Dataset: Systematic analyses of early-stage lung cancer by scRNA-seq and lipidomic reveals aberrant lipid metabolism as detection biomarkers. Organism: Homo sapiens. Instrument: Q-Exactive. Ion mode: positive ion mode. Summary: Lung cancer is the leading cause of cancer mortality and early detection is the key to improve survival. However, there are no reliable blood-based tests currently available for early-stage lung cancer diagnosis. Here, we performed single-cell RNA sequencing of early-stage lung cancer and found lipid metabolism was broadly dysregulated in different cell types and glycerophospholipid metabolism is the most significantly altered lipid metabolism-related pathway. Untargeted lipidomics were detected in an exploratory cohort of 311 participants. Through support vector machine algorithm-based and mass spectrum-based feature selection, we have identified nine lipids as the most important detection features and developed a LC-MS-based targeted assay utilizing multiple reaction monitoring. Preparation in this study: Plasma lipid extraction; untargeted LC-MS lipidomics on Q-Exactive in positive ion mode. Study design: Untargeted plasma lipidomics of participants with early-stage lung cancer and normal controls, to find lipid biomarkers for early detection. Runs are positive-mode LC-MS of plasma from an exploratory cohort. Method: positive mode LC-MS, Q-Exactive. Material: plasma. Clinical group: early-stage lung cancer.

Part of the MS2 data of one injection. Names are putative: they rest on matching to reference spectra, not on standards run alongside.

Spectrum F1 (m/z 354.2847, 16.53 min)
103.076	100	C5H11O2+
59.050	21	C3H7O+
87.045	12	C4H7O2+
175.133	7	C9H19O3+
-> Ion C17H40NO6+, likely [M+NH4]+ of C17H36O6; structure open. Likely class: Organooxygen compounds. (p = 0.95).
Chance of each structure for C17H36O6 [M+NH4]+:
- CCCCOCCOCCOCOCCOCCOCCCC: 42%
- not listed: 58%

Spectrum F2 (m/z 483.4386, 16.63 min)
57.071	100	C4H9+
71.086	89	C5H11+
85.102	74	C6H13+
129.055	64	C6H9O3+
101.060	52	C5H9O2+
111.044	49	C6H7O2+
147.065	44	C6H11O4+
297.241	27	C18H33O3+
91.933	15
99.117	9	C7H15+
83.050	8	C5H7O+
59.061	8
55.055	7	C4H7+
113.133	7	C8H17+
-> Ion C30H59O4+, likely [M+H]+ of C30H58O4; structure open. Likely class: Fatty Acyls. (p = 0.98).
Chance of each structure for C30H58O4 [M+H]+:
- bis(10-methylundecyl) hexanedioate, CC(C)CCCCCCCCCOC(=O)CCCCC(=O)OCCCCCCCCCC(C)C: 24%
- didodecyl hexanedioate, CCCCCCCCCCCCOC(=O)CCCCC(=O)OCCCCCCCCCCCC: 9%
- bis(2-ethyldecyl) hexanedioate, CCCCCCCCC(CC)COC(=O)CCCCC(=O)OCC(CC)CCCCCCCC: 5%
- bis(2-butyloctyl) hexanedioate, CCCCCCC(CCCC)COC(=O)CCCCC(=O)OCC(CCCC)CCCCCC: 4%
- not listed: 58%

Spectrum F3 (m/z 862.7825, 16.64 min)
589.520	100	C38H69O4+
95.086	92	C7H11+
81.071	88	C6H9+
563.502	81	C36H67O4+
565.518	77	C36H69O4+
575.504	73	C37H67O4+
71.086	61	C5H11+
83.086	55	C6H11+
67.055	54	C5H7+
109.102	49	C8H13+
69.071	42	C5H9+
577.518	37	C37H69O4+
97.102	32	C7H13+
85.102	31	C6H13+
603.532	27	C39H71O4+
123.117	23	C9H15+
564.507	22
121.101	22	C9H13+
590.521	20
135.117	20	C10H15+
79.055	20	C6H7+
93.070	19	C7H9+
91.932	15
149.132	13	C11H17+
576.508	13
263.238	8	C18H31O+
239.236	8	C16H31O+
566.520	7
137.133	6	C10H17+
111.117	6	C8H15+
265.253	5	C18H33O+
253.252	5	C17H33O+
669.500	5
71.050	5	C4H7O+
99.081	4	C6H11O+
313.279	4
-> Ion formula C54H104NO6+; adduct and structure open. Likely class: Glycerolipids. (p = 1.00)

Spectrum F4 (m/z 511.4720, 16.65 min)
71.086	100	C5H11+
57.071	73	C4H9+
85.102	68	C6H13+
129.055	41	C6H9O3+
147.065	40	C6H11O4+
111.045	34	C6H7O2+
101.060	33	C5H9O2+
311.258	25	C19H35O3+
99.117	10	C7H15+
329.268	8	C19H37O4+
55.055	8	C4H7+
83.050	6	C5H7O+
113.133	6	C8H17+
127.149	5	C9H19+
59.061	5
91.934	4
-> Ion formula C32H63O4+; adduct and structure open. Likely class: Fatty Acyls. (p = 0.98)

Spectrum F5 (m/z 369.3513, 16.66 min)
369.352	100	C27H45+ (precursor)
161.132	37	C12H17+
147.117	35	C11H15+
95.086	32	C7H11+
81.071	28	C6H9+
109.102	27	C8H13+
135.117	23	C10H15+
83.086	16	C6H11+
149.133	14	C11H17+
175.148	13	C13H19+
133.101	13	C10H13+
107.086	12	C8H11+
121.101	12	C9H13+
69.071	12	C5H9+
123.117	12	C9H15+
105.070	11	C8H9+
93.070	9	C7H9+
67.055	9	C5H7+
119.086	8	C9H11+
189.164	7	C14H21+
97.102	7	C7H13+
215.179	7	C16H23+
243.211	7	C18H27+
71.086	7	C5H11+
91.931	6
201.164	6	C15H21+
203.179	6	C15H23+
111.117	6	C8H15+
259.243	5	C19H31+
163.148	5	C12H19+
287.274	5	C21H35+ (C6H10 lost)
79.055	5	C6H7+
205.195	4	C15H25+
57.071	4	C4H9+
159.117	4	C12H15+
257.227	4	C19H29+
-> Ion formula C27H45+; adduct and structure open. Likely class: Steroids and steroid derivatives. May be an in-source fragment. (p = 1.00)

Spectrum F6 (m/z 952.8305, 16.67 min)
95.086	100	C7H11+
81.071	100	C6H9+
631.566	98	C41H75O4+
67.055	78	C5H7+
651.536	73	C43H71O4+
91.055	61	C7H7+
653.551	58	C43H73O4+
605.551	57	C39H73O4+
93.070	51	C7H9+
109.101	49	C8H13+
79.055	45	C6H7+
105.070	38	C8H9+
121.102	38	C9H13+
69.071	37	C5H9+
119.086	37	C9H11+
83.086	36	C6H11+
71.086	36	C5H11+
133.101	34	C10H13+
117.070	34	C9H9+
203.179	33	C15H23+
131.086	30	C10H11+
287.237	30	C20H31O+
91.932	30
935.803	29	C61H107O6+ (NH3 lost)
269.226	29	C20H29+
135.117	28	C10H15+
145.101	26	C11H13+
97.102	26	C7H13+
107.086	24	C8H11+
952.843	24	C61H110NO6+ (precursor)
85.102	23	C6H13+
123.117	23	C9H15+
603.533	22	C39H71O4+
655.565	22	C43H75O4+
147.117	19	C11H15+
341.305	18	C21H41O3+
-> triacylglycerol; TG 58:6; C61H106O6; [M+NH4]+. Only the total of carbons and double bonds is known.

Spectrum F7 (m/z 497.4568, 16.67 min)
71.086	100	C5H11+
57.071	88	C4H9+
85.102	74	C6H13+
129.055	49	C6H9O3+
101.060	43	C5H9O2+
147.065	42	C6H11O4+
111.044	38	C6H7O2+
297.243	16	C18H33O3+
91.930	12
311.258	11	C19H35O3+
113.133	9	C8H17+
99.118	8	C7H15+
83.050	6	C5H7O+
55.055	6	C4H7+
-> Ion formula C31H61O4+; adduct and structure open. Likely class: Fatty Acyls. (p = 0.99)

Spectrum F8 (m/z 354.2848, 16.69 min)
103.076	100	C5H11O2+
59.050	19	C3H7O+
87.045	10	C4H7O2+
175.133	7	C9H19O3+
-> Ion C17H40NO6+, likely [M+NH4]+ of C17H36O6; structure open. Likely class: Organooxygen compounds. (p = 0.95).
Chance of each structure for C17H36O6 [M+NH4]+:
- CCCCOCCOCCOCOCCOCCOCCCC: 42%
- not listed: 58%

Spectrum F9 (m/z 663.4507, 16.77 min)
495.266	100	C30H40O4P+
439.204	57	C26H32O4P+
327.078	49	C18H16O4P+
607.392	45	C38H56O4P+ (C4H8 lost)
663.452	43	C42H64O4P+ (precursor)
383.139	40	C22H24O4P+
551.332	37	C34H48O4P+
57.071	25
440.209	8
496.271	8
608.396	8
91.930	7
549.995	7
387.890	7
552.331	6
244.887	6
368.439	6
113.861	5
59.061	5
81.976	5
-> Tentative: Tris(2,4-di-tert-butylphenyl)phosphate (C42H63O4P, [M+H]+), CC(C)(C)c1ccc(OP(=O)(Oc2ccc(C(C)(C)C)cc2C(C)(C)C)Oc2ccc(C(C)(C)C)cc2C(C)(C)C)c(C(C)(C)C)c1, or a close isomer. Compound class: Organic acids and derivatives > Organic phosphoric acids and derivatives.

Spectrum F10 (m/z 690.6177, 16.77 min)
369.352	100	C27H45+
147.117	25	C11H15+
161.133	19	C12H17+
95.086	17	C7H11+
109.102	15	C8H13+
135.117	15	C10H15+
81.071	14	C6H9+
370.355	13
175.148	11	C13H19+
83.086	9	C6H11+
149.133	8	C11H17+
133.101	7	C10H13+
107.086	7	C8H11+
93.070	7	C7H9+
69.071	7	C5H9+
243.211	6	C18H27+
215.179	6	C16H23+
121.101	6	C9H13+
119.086	6	C9H11+
123.117	6	C9H15+
97.102	6	C7H13+
105.071	5	C8H9+
189.164	5	C14H21+
71.086	5	C5H11+
201.164	4	C15H21+
203.180	4	C15H23+
111.117	4	C8H15+
67.055	4	C5H7+
259.243	4	C19H31+
-> cholesteryl ester; CE 20:4; C47H76O2; [M+NH4]+.

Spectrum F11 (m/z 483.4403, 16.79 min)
71.086	100	C5H11+
57.071	97	C4H9+
85.102	85	C6H13+
101.060	71	C5H9O2+
129.055	62	C6H9O3+
147.065	58	C6H11O4+
111.045	41	C6H7O2+
91.932	41
297.242	22	C18H33O3+
83.050	18	C5H7O+
59.061	8
99.118	7	C7H15+
88.113	6
315.251	6
83.086	5	C6H11+
379.275	5
95.086	5	C7H11+
97.102	5	C7H13+
119.862	5
314.813	5
98.856	4
-> Ion C30H59O4+, likely [M+H]+ of C30H58O4; structure open. Likely class: Fatty Acyls. (p = 0.98).
Chance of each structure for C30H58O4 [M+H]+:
- bis(10-methylundecyl) hexanedioate, CC(C)CCCCCCCCCOC(=O)CCCCC(=O)OCCCCCCCCCC(C)C: 24%
- didodecyl hexanedioate, CCCCCCCCCCCCOC(=O)CCCCC(=O)OCCCCCCCCCCCC: 9%
- bis(2-ethyldecyl) hexanedioate, CCCCCCCCC(CC)COC(=O)CCCCC(=O)OCC(CC)CCCCCCCC: 5%
- bis(2-butyloctyl) hexanedioate, CCCCCCC(CCCC)COC(=O)CCCCC(=O)OCC(CCCC)CCCCCC: 4%
- not listed: 58%

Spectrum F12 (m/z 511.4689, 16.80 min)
71.086	100	C5H11+
57.071	68	C4H9+
85.102	55	C6H13+
129.055	39	C6H9O3+
147.065	37	C6H11O4+
111.044	35	C6H7O2+
101.060	34	C5H9O2+
311.258	26	C19H35O3+
91.930	10
99.118	9	C7H15+
329.268	8	C19H37O4+
113.133	7	C8H17+
312.262	5
55.055	5	C4H7+
83.050	4	C5H7O+
-> Ion formula C32H63O4+; adduct and structure open. Likely class: Fatty Acyls. (p = 0.99)

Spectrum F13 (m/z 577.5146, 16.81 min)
577.520	100	C37H69O4+ (precursor)
95.086	28	C7H11+
81.071	24	C6H9+
69.071	23	C5H9+
83.086	23	C6H11+
71.086	20	C5H11+
57.071	17	C4H9+
67.055	14	C5H7+
109.102	13	C8H13+
97.102	13	C7H13+
85.102	12	C6H13+
91.932	9
55.055	9	C4H7+
372.930	4
111.117	4	C8H15+
79.055	4	C6H7+
121.101	3	C9H13+
93.071	3	C7H9+
135.117	3	C10H15+
511.710	3
59.061	3
107.086	3	C8H11+
358.875	3
123.117	3	C9H15+
477.850	3
73.029	2	C3H5O2+
344.861	2
-> The ion is best explained as C37H69O4+.

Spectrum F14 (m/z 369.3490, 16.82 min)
369.352	100	C27H45+ (precursor)
161.133	39	C12H17+
147.117	37	C11H15+
95.086	32	C7H11+
81.071	32	C6H9+
109.102	27	C8H13+
135.117	26	C10H15+
175.148	16	C13H19+
149.133	16	C11H17+
83.086	14	C6H11+
107.086	12	C8H11+
121.102	12	C9H13+
69.071	12	C5H9+
123.117	12	C9H15+
119.086	11	C9H11+
93.070	11	C7H9+
133.101	11	C10H13+
105.070	10	C8H9+
215.180	9	C16H23+
67.055	9	C5H7+
97.102	9	C7H13+
163.148	8	C12H19+
189.164	7	C14H21+
71.086	6	C5H11+
243.211	6	C18H27+
111.117	6	C8H15+
201.164	6	C15H21+
259.242	5	C19H31+
203.180	5	C15H23+
257.226	5	C19H29+
287.274	4	C21H35+ (C6H10 lost)
217.195	4	C16H25+
229.195	4	C17H25+
79.055	4	C6H7+
137.133	4	C10H17+
57.071	4	C4H9+
-> Ion formula C27H45+; adduct and structure open. Likely class: Steroids and steroid derivatives. May be an in-source fragment. (p = 1.00)

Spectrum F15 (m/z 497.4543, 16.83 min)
71.086	100	C5H11+
57.071	90	C4H9+
85.102	77	C6H13+
129.055	55	C6H9O3+
147.065	51	C6H11O4+
101.060	45	C5H9O2+
111.045	40	C6H7O2+
297.242	23	C18H33O3+
311.259	17	C19H35O3+
99.117	16	C7H15+
113.133	8	C8H17+
55.055	7	C4H7+
91.929	7
315.253	7	C18H35O4+
83.050	6	C5H7O+
329.269	5	C19H37O4+
497.456	5	C31H61O4+ (precursor)
91.935	4
-> Ion formula C31H61O4+; adduct and structure open. Likely class: Fatty Acyls. (p = 0.99)

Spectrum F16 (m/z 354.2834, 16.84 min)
103.076	100	C5H11O2+
59.050	21	C3H7O+
87.045	11	C4H7O2+
175.133	7	C9H19O3+
-> Ion C17H40NO6+, likely [M+NH4]+ of C17H36O6; structure open. Likely class: Organooxygen compounds. (p = 0.95).
Chance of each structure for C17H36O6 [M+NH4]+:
- CCCCOCCOCCOCOCCOCCOCCCC: 42%
- not listed: 58%

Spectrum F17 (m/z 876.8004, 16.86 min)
577.519	100	C37H69O4+
603.535	77	C39H71O4+
81.071	43	C6H9+
95.086	42	C7H11+
67.055	36	C5H7+
83.086	30	C6H11+
69.071	28	C5H9+
578.522	26
109.102	25	C8H13+
71.086	22	C5H11+
579.535	22	C37H71O4+
575.502	21	C37H67O4+
604.541	15
121.101	14	C9H13+
85.102	14	C6H13+
576.508	14	C36H66NO4+
97.102	10	C7H13+
93.070	10	C7H9+
135.117	9	C10H15+
265.253	9	C18H33O+
79.055	9	C6H7+
239.237	8	C16H31O+
149.133	7	C11H17+
107.086	7	C8H11+
123.117	7	C9H15+
111.117	4	C8H15+
-> Ion formula C55H106NO6+; adduct and structure open. Likely class: Glycerolipids. (p = 1.00)

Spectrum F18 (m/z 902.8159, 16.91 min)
603.534	100	C39H71O4+
95.086	50	C7H11+
601.519	49	C39H69O4+
81.071	47	C6H9+
67.055	38	C5H7+
605.548	31	C39H73O4+
69.071	30	C5H9+
604.539	30
109.102	25	C8H13+
602.522	24
83.086	23	C6H11+
121.101	19	C9H13+
97.102	17	C7H13+
93.071	16	C7H9+
79.055	14	C6H7+
135.117	14	C10H15+
107.086	13	C8H11+
71.086	13	C5H11+
123.117	9	C9H15+
265.253	9	C18H33O+
85.102	9	C6H13+
606.557	8
149.133	6	C11H17+
91.928	6
111.117	5	C8H15+
105.070	5	C8H9+
629.548	5	C41H73O4+
339.290	4	C21H39O3+
-> Ion formula C57H108NO6+; adduct and structure open. Likely class: Glycerolipids. (p = 1.00)
